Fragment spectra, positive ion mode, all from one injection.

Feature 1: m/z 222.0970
>30%: 158.081 [C7H12NO3+ loss of CH2O2 + H2O] 186.076 [C8H12NO4+ loss of 2 H2O] 204.087 [C8H14NO5+ loss of H2O] | 5-30%: 102.055 [C4H8NO2+] 122.060 [C7H8NO+] 131.058 140.071 [C7H10NO2+ loss of CH6O4] 168.066 [C8H10NO3+ loss of 3 H2O] 176.092 [C7H14NO4+ loss of CH2O2] | <5%: 90.056 [C3H8NO2+] 144.065 [C6H10NO3+ loss of C2H6O3]
Annotation: Ion C8H16NO6+, likely [M+H]+ of C8H15NO6; structure open. Confidence 0.99. Retention 0.6 min.

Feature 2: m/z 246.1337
>30%: 200.128 [C10H18NO3+ loss of CH2O2] | 5-30%: 86.097 [C5H12N+] 122.097 [C8H12N+] 131.058 182.118 [C10H16NO2+ loss of CH2O2 + H2O] 228.123 246.133 [precursor] | <5%: 164.108 [C10H14NO+ loss of CH6O4]
Annotation: Ion formula C11H20NO5+; adduct and structure open. Confidence 1.00. Retention 0.9 min.

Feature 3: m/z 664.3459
>30%: 122.060 [C7H8NO+] 140.071 [C7H10NO2+] 188.092 [C8H14NO4+] 220.037 [C7H11NO5P+] 361.273 562.293 [C27H47O10P+•] 580.304 [C27H49O11P+•] | 5-30%: 79.055 [C6H7+] 81.071 [C6H9+] 91.055 [C7H7+] 119.086 [C9H11+] 133.102 [C10H13+] 152.071 [C8H10NO2+] 170.081 [C8H12NO3+]
Annotation: Ion C31H55NO12P+, likely [M+H]+ of C31H54NO12P; structure open. Confidence 0.92. Retention 5.3 min.
Structure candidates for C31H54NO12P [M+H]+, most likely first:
- CCCCCC=CCC=CCC=CCC=CCCCC(=O)OC(CO)COP(=O)(O)OCCNCC1(O)OCC(O)C(O)C1O (in silico): 0.14
- CCCCCC=CCC=CCC=CCC=CCCCC(=O)OCC(O)COP(=O)(O)OCCNCC1(O)OCC(O)C(O)C1O (in silico): 0.08
- other: 0.78

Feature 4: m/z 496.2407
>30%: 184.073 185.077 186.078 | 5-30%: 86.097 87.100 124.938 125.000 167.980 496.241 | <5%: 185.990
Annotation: No annotation. Retention 5.2 min.

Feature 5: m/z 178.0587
>30%: 178.059 [precursor] | 5-30%: 119.049 133.037 [C5H6N2NaO+ loss of CH3NO] | <5%: 90.948 91.055 113.964 128.951 129.953 131.975 134.069 [C5H9N3Na+ loss of CO2] 135.945 136.947 160.048 [C6H7N3NaO+ loss of H2O] 161.032 [C6H6N2NaO2+ loss of NH3]
Annotation: Ion C6H9N3NaO2+, likely [M+Na]+ of C6H9N3O2; structure open. Confidence 0.93. Retention 0.6 min.
Structure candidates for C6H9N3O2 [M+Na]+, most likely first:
- histidine, NC(Cc1c[nH]cn1)C(=O)O: 0.34
- other: 0.66

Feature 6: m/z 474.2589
>30%: 120.966 164.008 [C2H8NNaO4P+] 311.258 [C17H36NaO3+] 431.217 | 5-30%: 81.070 [C6H9+] 83.086 [C6H11+] 95.086 [C7H11+] 97.102 [C7H13+] 121.102 [C9H13+] 135.117 [C10H15+] 145.998 [C2H6NNaO3P+] 333.240 [C19H34NaO3+] 474.259 [precursor] | <5%: 93.070 [C7H9+]
Annotation: Ion C21H42NNaO7P+, likely [M+Na]+ of C21H42NO7P; structure open. Confidence 0.99. Retention 5.2 min.

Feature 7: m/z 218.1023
>30%: 154.086 [C8H12NO2+ loss of CH2O2 + H2O] 172.097 [C8H14NO3+ loss of CH2O2] 218.102 [precursor] | 5-30%: 85.029 [C4H5O2+] 90.056 [C3H8NO2+] 94.066 [C6H8N+] 108.081 [C7H10N+] 111.044 [C6H7O2+] 126.092 [C7H12NO+ loss of C2H4O4] 127.063 129.055 [C6H9O3+ loss of C3H7NO2] 145.074 200.092 [C9H14NO4+ loss of H2O] | <5%: 83.050 [C5H7O+]
Annotation: Ion C9H16NO5+, likely [M+H]+ of C9H15NO5; structure open. Confidence 0.96. Retention 0.6 min.
Structure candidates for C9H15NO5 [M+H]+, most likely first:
- CC(=O)C(CCC(=O)O)NC(C)C(=O)O (in silico): 0.19
- other: 0.81

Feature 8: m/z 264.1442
>30%: 200.128 [C10H18NO3+ loss of CH2O2 + H2O] 228.123 [C11H18NO4+ loss of 2 H2O] 246.134 [C11H20NO5+ loss of H2O] | 5-30%: 86.097 [C5H12N+] 88.040 [C3H6NO2+] 98.097 [C6H12N+] 108.045 [C6H6NO+] 114.055 [C5H8NO2+] 131.058 182.118 [C10H16NO2+ loss of CH6O4] 210.113 [C11H16NO3+ loss of 3 H2O] 218.139 [C10H20NO4+ loss of CH2O2] | <5%: 87.032 247.014
Annotation: Ion C11H22NO6+, likely [M+H]+ of C11H21NO6; structure open. Confidence 0.98. Retention 0.8 min.
Structure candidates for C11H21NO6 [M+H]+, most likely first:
- CC(C)CC(NCC(=O)C(O)C(O)CO)C(=O)O: 0.19
- CC(C)CC(NCC1(O)OCC(O)C1O)C(=O)O (in silico): 0.06
- other: 0.75

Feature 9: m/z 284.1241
>30%: 83.061 [C4H7N2+] 95.061 [C5H7N2+] 177.967 220.108 [C11H14N3O2+ loss of CH2O2 + H2O] 222.124 [C11H16N3O2+ loss of CH2O3] 238.118 240.134 284.125 [precursor] | 5-30%: 109.064 [C5H7N3+•] 110.072 [C5H8N3+] 112.087 [C5H10N3+] 194.128 240.997 266.113
Annotation: Ion C12H18N3O5+, likely [M+H]+ of C12H17N3O5; structure open. Confidence 0.99. Retention 0.6 min.

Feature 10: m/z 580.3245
>30%: 112.076 [C6H10NO+] 172.097 [C8H14NO3+] 311.258 | 5-30%: 154.086 [C8H12NO2+] 190.107 [C8H16NO4+] | <5%: 126.092 [C7H12NO+]
Annotation: Ion formula C27H51NO10P+; adduct and structure open. Likely class: Glycerophospholipids. Confidence 0.94. Retention 5.4 min.

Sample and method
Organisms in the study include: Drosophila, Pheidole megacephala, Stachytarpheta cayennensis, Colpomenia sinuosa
Mass spectrometer: Q Exactive
Latitude and longitude as deposited: 21.62 N, 158.02 W
Material: insect
Extract: methanol-water (4:1)
Method: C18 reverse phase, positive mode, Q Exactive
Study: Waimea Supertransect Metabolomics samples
